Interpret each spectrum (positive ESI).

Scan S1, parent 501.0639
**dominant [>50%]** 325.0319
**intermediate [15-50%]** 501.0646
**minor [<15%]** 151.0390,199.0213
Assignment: The ion is C21H18NaO13+. Estimated probability 0.98. RT 275 s.
Peak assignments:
- 501.0646 = C21H18NaO13+ precursor
- 325.0319 = C15H10NaO7+ (loss of C6H8O6)
- 199.0213 = C6H8NaO6+
- 151.0390 = C8H7O3+

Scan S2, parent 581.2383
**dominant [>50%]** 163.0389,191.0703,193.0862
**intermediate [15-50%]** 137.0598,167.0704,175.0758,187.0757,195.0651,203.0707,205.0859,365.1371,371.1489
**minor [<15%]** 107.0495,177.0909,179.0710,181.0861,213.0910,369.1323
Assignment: The ion is C32H37O10+. Estimated probability 0.94. RT 306 s.
Peak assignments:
- 371.1489 = C21H23O6+
- 369.1323 = C21H21O6+
- 365.1371 = C22H21O5+
- 213.0910 = C14H13O2+
- 205.0859 = C12H13O3+
- 203.0707 = C12H11O3+
- 195.0651 = C10H11O4+
- 193.0862 = C11H13O3+
- 191.0703 = C11H11O3+
- 187.0757 = C12H11O2+
- 181.0861 = C10H13O3+
- 179.0710 = C10H11O3+
- 177.0909 = C11H13O2+
- 175.0758 = C11H11O2+
- 167.0704 = C9H11O3+
- 163.0389 = C9H7O3+
- 137.0598 = C8H9O2+
- 107.0495 = C7H7O+

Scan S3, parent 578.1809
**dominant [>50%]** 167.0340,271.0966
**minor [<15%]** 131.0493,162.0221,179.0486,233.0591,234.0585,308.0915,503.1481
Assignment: C26H32N3O10S+; most likely C26H31N3O10S as [M+H]+. No structure assigned. Estimated probability 0.99. RT 308 s.
Peak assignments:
- 167.0340 = C8H7O4+
Candidates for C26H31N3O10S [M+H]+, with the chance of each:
- COc1cc(O)cc(O)c1C(=O)CC(SCC(NC(=O)CCC(N)C(=O)O)C(=O)NCC(=O)O)c1ccccc1 (in silico): 0.13
- not listed: 0.87

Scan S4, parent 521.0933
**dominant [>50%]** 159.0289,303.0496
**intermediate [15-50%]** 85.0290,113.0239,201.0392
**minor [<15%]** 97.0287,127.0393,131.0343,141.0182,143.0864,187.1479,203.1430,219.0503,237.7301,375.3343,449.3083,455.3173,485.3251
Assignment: The ion is C23H21O14+. Likely class: Flavonoids. Estimated probability 1.00. RT 315 s.
Peak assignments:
- 303.0496 = C15H11O7+
- 219.0503 = C8H11O7+
- 201.0392 = C8H9O6+
- 159.0289 = C6H7O5+
- 143.0864 = C11H11+
- 141.0182 = C6H5O4+
- 131.0343 = C5H7O4+
- 127.0393 = C6H7O3+
- 113.0239 = C5H5O3+
- 97.0287 = C5H5O2+
- 85.0290 = C4H5O2+

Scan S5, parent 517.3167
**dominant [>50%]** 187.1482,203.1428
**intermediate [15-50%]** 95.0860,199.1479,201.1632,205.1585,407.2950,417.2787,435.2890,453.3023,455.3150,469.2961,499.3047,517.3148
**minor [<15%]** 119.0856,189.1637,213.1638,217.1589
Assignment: The ion is C30H45O7+. Estimated probability 1.00. RT 319 s.
Peak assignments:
- 517.3148 = C30H45O7+ precursor
- 499.3047 = C30H43O6+ (loss of H2O)
- 469.2961 = C29H41O5+ (loss of CH4O2)
- 455.3150 = C29H43O4+ (loss of CH2O3)
- 453.3023 = C29H41O4+ (loss of CH2O2 + H2O)
- 435.2890 = C29H39O3+ (loss of CH6O4)
- 417.2787 = C29H37O2+ (loss of CH8O5)
- 407.2950 = C28H39O2+ (loss of C2H6O5)
- 217.1589 = C15H21O+
- 213.1638 = C16H21+
- 205.1585 = C14H21O+
- 203.1428 = C14H19O+
- 201.1632 = C15H21+
- 199.1479 = C15H19+
- 189.1637 = C14H21+
- 187.1482 = C14H19+
- 119.0856 = C9H11+
- 95.0860 = C7H11+

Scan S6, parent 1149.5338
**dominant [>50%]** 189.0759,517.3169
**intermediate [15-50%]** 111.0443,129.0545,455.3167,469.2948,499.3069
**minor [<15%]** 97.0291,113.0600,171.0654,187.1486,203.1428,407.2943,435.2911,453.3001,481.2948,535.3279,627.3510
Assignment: C54H85O26+; most likely C54H84O26 as [M+H]+. No structure assigned. Estimated probability 0.95. RT 319 s.
Peak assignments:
- 517.3169 = C30H45O7+
- 499.3069 = C30H43O6+
- 481.2948 = C30H41O5+
- 469.2948 = C29H41O5+
- 455.3167 = C29H43O4+
- 453.3001 = C29H41O4+
- 435.2911 = C29H39O3+
- 407.2943 = C28H39O2+
- 203.1428 = C14H19O+
- 189.0759 = C8H13O5+
- 187.1486 = C14H19+
- 171.0654 = C8H11O4+
- 129.0545 = C6H9O3+
- 113.0600 = C6H9O2+
- 111.0443 = C6H7O2+
- 97.0291 = C5H5O2+

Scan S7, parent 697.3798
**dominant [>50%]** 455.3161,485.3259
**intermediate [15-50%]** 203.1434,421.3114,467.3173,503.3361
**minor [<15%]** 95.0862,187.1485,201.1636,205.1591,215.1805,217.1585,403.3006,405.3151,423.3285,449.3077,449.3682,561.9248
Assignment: C36H57O13+; most likely C36H56O13 as [M+H]+. No structure assigned. Likely class: Steroids and steroid derivatives. Estimated probability 0.99. RT 323 s.
Peak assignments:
- 503.3361 = C30H47O6+ (loss of C6H10O7)
- 485.3259 = C30H45O5+
- 467.3173 = C30H43O4+
- 455.3161 = C29H43O4+
- 421.3114 = C29H41O2+
- 405.3151 = C29H41O+
- 217.1585 = C15H21O+
- 215.1805 = C16H23+
- 205.1591 = C14H21O+
- 203.1434 = C14H19O+
- 201.1636 = C15H21+
- 187.1485 = C14H19+
- 95.0862 = C7H11+

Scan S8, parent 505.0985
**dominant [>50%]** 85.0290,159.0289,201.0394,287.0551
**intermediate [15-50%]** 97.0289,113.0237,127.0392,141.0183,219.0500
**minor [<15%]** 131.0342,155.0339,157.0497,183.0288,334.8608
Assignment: The ion is C23H21O13+. Likely class: Flavonoids. Estimated probability 1.00. RT 327 s.
Peak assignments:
- 287.0551 = C15H11O6+
- 219.0500 = C8H11O7+
- 201.0394 = C8H9O6+
- 183.0288 = C8H7O5+
- 159.0289 = C6H7O5+
- 157.0497 = C7H9O4+
- 155.0339 = C7H7O4+
- 141.0183 = C6H5O4+
- 131.0342 = C5H7O4+
- 127.0392 = C6H7O3+
- 113.0237 = C5H5O3+
- 97.0289 = C5H5O2+
- 85.0290 = C4H5O2+

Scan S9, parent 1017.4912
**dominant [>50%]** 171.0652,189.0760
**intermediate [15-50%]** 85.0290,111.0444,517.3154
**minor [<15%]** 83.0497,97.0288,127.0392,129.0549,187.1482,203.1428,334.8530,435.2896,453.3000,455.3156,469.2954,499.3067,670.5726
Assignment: C49H77O22+; most likely C49H76O22 as [M+H]+. No structure assigned. Likely class: Prenol lipids. Estimated probability 0.90. RT 328 s.
Peak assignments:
- 517.3154 = C30H45O7+
- 499.3067 = C30H43O6+
- 469.2954 = C29H41O5+
- 455.3156 = C29H43O4+
- 453.3000 = C29H41O4+
- 435.2896 = C29H39O3+
- 203.1428 = C14H19O+
- 189.0760 = C8H13O5+
- 187.1482 = C14H19+
- 171.0652 = C8H11O4+
- 129.0549 = C6H9O3+
- 127.0392 = C6H7O3+
- 111.0444 = C6H7O2+
- 97.0288 = C5H5O2+
- 85.0290 = C4H5O2+
- 83.0497 = C5H7O+

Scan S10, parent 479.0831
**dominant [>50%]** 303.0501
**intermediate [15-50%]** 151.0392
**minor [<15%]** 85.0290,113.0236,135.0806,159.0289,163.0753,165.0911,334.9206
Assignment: C21H18O13, [M+H]+: Quercetin-3-O-glucuronide or an isomer (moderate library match). O=C(O)C1OC(Oc2c(-c3ccc(O)c(O)c3)oc3cc(O)cc(O)c3c2=O)C(O)C(O)C1O. RT 346 s.
Peak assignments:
- 303.0501 = C15H11O7+ (loss of C6H8O6)
- 159.0289 = C6H7O5+
- 113.0236 = C5H5O3+
- 85.0290 = C4H5O2+

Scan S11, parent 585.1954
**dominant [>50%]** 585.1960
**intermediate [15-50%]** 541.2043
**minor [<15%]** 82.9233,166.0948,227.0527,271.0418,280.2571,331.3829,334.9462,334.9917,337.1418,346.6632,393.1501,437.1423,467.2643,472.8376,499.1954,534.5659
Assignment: C28H34NaO12+; most likely C28H34O12 as [M+Na]+. No structure assigned. Estimated probability 0.94. RT 396 s.
Peak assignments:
- 585.1960 = C28H34NaO12+ precursor
- 541.2043 = C27H34NaO10+ (loss of CO2)
- 499.1954 = C25H32NaO9+ (loss of C3H2O3)
- 437.1423 = C19H26NaO10+ (loss of C9H8O2)
- 393.1501 = C27H21O3+ (loss of CH13NaO9)
- 337.1418 = C19H22NaO4+
- 271.0418 = C9H12NaO8+
- 227.0527 = C8H12NaO6+

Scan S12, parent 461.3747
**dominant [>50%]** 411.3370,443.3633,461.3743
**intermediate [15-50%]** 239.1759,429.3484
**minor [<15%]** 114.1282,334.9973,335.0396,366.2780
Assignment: C28H49N2O3+; most likely C28H48N2O3 as [M+H]+. No structure assigned. Estimated probability 0.84. RT 399 s.
Peak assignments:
- 461.3743 = C28H49N2O3+ precursor
- 443.3633 = C28H47N2O2+ (loss of H2O)
- 429.3484 = C27H45N2O2+ (loss of CH4O)
- 411.3370 = C27H43N2O+ (loss of CH6O2)
- 366.2780 = C25H36NO+ (loss of C3H13NO2)
- 239.1759 = C13H23N2O2+
- 114.1282 = C7H16N+

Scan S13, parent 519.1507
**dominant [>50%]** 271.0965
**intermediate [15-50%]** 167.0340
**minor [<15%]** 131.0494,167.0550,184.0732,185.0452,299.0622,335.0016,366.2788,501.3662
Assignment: C25H27O12+; most likely C25H26O12 as [M+H]+. No structure assigned. Likely class: Flavonoids. Estimated probability 0.97. RT 402 s.
Peak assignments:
- 299.0622 = C9H15O11+
- 271.0965 = C16H15O4+
- 185.0452 = C8H9O5+
- 167.0340 = C8H7O4+
- 131.0494 = C9H7O+
Candidates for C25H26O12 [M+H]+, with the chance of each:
- COc1cc(OC2OC(COC(=O)CC(=O)O)C(O)C(O)C2O)cc2c1C(=O)CC(c1ccccc1)O2 (in silico): 0.15
- not listed: 0.85

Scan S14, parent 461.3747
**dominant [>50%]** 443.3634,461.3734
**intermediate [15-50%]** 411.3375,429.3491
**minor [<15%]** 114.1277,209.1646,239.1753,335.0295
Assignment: C28H49N2O3+; most likely C28H48N2O3 as [M+H]+. No structure assigned. Estimated probability 0.84. RT 419 s.
Peak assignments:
- 461.3734 = C28H49N2O3+ precursor
- 443.3634 = C28H47N2O2+ (loss of H2O)
- 429.3491 = C27H45N2O2+ (loss of CH4O)
- 411.3375 = C27H43N2O+ (loss of CH6O2)
- 239.1753 = C13H23N2O2+
- 209.1646 = C12H21N2O+

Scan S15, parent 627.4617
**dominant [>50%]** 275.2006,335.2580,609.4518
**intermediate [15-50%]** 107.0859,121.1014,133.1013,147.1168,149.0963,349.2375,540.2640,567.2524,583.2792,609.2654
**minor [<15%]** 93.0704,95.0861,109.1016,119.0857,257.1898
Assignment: Best ion formula, uncertain: C39H63O6+. Estimated probability 0.89. RT 459 s.
Peak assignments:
- 609.4518 = C39H61O5+ (loss of H2O)
- 349.2375 = C21H33O4+
- 335.2580 = C21H35O3+
- 275.2006 = C18H27O2+
- 257.1898 = C18H25O+
- 149.0963 = C10H13O+
- 147.1168 = C11H15+
- 133.1013 = C10H13+
- 121.1014 = C9H13+
- 119.0857 = C9H11+
- 109.1016 = C8H13+
- 107.0859 = C8H11+
- 95.0861 = C7H11+
- 93.0704 = C7H9+

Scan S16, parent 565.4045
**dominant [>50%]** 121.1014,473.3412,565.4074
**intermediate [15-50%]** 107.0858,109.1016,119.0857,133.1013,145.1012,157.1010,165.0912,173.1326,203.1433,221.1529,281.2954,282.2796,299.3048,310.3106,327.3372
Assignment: The ion is C40H53O2+. Estimated probability 0.99. RT 462 s.
Peak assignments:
- 565.4074 = C40H53O2+ precursor
- 473.3412 = C33H45O2+ (loss of C7H8)
- 221.1529 = C14H21O2+
- 203.1433 = C14H19O+
- 173.1326 = C13H17+
- 165.0912 = C10H13O2+
- 157.1010 = C12H13+
- 145.1012 = C11H13+
- 133.1013 = C10H13+
- 121.1014 = C9H13+
- 119.0857 = C9H11+
- 109.1016 = C8H13+
- 107.0858 = C8H11+
Candidates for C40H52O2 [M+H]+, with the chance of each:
- Alloxanthin, CC(C#CC1=C(C)CC(O)CC1(C)C)=CC=CC(C)=CC=CC=C(C)C=CC=C(C)C#CC1=C(C)CC(O)CC1(C)C: 0.07
- CC(C#CC1=C(C)C=CCC1(C)C)=CC=CC(C)=CC=CC=C(C)C=CC=C(C)C=CC12OC(CC1(C)C)CC2(C)O (in silico): 0.03
- not listed: 0.90

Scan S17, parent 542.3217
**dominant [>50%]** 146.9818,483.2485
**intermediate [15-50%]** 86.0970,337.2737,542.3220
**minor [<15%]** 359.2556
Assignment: C26H50NNaO7P+; most likely C26H50NO7P as [M+Na]+. No structure assigned. Likely class: Glycerophospholipids. Estimated probability 0.97. RT 467 s.
Peak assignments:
- 542.3220 = C26H50NNaO7P+ precursor
- 483.2485 = C23H41NaO7P+ (loss of C3H9N)
- 359.2556 = C21H36NaO3+ (loss of C5H14NO4P)
- 337.2737 = C21H37O3+
- 146.9818 = C2H5NaO4P+
- 86.0970 = C5H12N+

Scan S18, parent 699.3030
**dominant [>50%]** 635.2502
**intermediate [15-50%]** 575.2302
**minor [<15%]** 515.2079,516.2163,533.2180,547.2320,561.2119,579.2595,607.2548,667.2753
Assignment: C38H43N4O9+; most likely C38H42N4O9 as [M+H]+. No structure assigned. Likely class: Tetrapyrroles and derivatives. Estimated probability 0.91. RT 475 s.
Peak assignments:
- 635.2502 = C36H35N4O7+ (loss of C2H8O2)
- 607.2548 = C35H35N4O6+ (loss of C3H8O3)
- 575.2302 = C33H35O9+ (loss of C5H8N4)
- 561.2119 = C32H33O9+ (loss of C6H10N4)
- 516.2163 = C34H30NO4+ (loss of C4H13N3O5)
- 515.2079 = C31H31O7+ (loss of C7H12N4O2)
Candidates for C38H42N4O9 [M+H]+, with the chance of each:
- COC(=O)CCC1=C(CC(=O)OC)c2cc3[nH]c(cc4nc(cc5[nH]c(cc1n2)c(CCC(=O)OC)c5CC(=O)OC)C(C)(C)C4=O)c(C)c3C: 0.09
- COC(=O)CCC1=C(CC(=O)OC)c2cc3[nH]c(cc4nc(cc5[nH]c(cc1n2)c(CCC(=O)OC)c5CC(=O)OC)C(=O)C4(C)C)c(C)c3C: 0.05
- CCc1c(C)c2cc3[nH]c(cc4nc(c(C(=O)C(=O)OC)c5nc(cc1[nH]2)C(C)=C5C(=O)OC)C(CCC(=O)OC)C4C)c(C)c3CC(=O)OC (in silico): 0.05
- CCc1c(C)c2cc3[nH]c(cc4nc(c(C(C(=O)OC)C(=O)OC)c5nc(cc1[nH]2)C(C)=C5C(=O)OC)C(CCC(=O)OC)C4C)c(C)c3C=O (in silico): 0.04
- not listed: 0.77

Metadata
Organism or sample type: Elettaria cardamomum
Mass spectrometer: Orbitrap Fusion
Study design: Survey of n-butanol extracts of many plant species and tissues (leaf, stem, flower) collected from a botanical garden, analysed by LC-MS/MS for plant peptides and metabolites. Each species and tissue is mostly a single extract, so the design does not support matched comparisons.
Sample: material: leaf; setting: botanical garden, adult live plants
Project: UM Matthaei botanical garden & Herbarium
